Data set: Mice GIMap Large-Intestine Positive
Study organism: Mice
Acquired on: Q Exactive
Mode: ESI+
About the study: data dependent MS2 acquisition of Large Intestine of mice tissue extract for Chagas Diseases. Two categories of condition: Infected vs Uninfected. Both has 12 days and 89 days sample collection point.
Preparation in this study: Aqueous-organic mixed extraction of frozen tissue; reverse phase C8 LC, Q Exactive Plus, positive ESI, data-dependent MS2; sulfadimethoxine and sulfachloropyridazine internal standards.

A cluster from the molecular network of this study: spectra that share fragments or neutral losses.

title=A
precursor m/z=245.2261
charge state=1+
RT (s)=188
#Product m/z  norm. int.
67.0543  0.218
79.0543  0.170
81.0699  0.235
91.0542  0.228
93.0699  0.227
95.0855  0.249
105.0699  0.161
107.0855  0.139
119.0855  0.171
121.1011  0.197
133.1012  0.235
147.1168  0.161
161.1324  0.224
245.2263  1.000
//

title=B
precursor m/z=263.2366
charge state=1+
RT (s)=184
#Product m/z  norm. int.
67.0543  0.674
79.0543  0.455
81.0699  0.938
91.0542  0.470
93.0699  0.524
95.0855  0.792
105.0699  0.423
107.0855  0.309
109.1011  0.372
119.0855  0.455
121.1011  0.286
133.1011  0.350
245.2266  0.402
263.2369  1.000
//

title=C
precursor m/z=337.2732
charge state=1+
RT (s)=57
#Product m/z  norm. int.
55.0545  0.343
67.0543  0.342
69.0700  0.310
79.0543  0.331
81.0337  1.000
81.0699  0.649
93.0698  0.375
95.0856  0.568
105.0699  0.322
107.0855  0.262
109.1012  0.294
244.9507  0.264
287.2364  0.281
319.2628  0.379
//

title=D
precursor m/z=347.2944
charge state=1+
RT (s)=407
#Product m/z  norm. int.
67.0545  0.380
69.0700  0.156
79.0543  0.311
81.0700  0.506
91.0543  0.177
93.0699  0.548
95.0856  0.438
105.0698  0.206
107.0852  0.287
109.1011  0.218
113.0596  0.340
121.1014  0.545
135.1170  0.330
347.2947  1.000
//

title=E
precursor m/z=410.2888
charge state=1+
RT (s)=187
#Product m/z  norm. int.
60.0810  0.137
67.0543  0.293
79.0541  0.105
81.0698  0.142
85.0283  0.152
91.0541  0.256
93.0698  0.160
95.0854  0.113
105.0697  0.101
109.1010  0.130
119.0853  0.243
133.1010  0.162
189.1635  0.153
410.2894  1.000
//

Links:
B - A: 18.0106 (+H2O)
C - B: 74.0366 (+C3H6O2)
D - A: 102.0683 (+C5H10O2)
E - A: 165.0627 (+C5H11NO5)

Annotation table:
B: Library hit: 2,4,6-Tri-tert-butylphenol; C18H30O; [M+H]+; CC(C)(C)c1cc(C(C)(C)C)c(O)c(C(C)(C)C)c1. Compound class: Benzene and substituted derivatives.
A: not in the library; C18H29+, related to B by -H2O. Reads as water lost: an anhydro form, or an in-source dehydration ion of the same compound.
C: The ion is best explained as C21H37O3+.
D: The ion is C23H39O2+.
E: Lipid: CAR 16:3;O (C23H39NO5, [M+H]+). Only the carbons, unsaturation and extra oxygens of the chain are known.
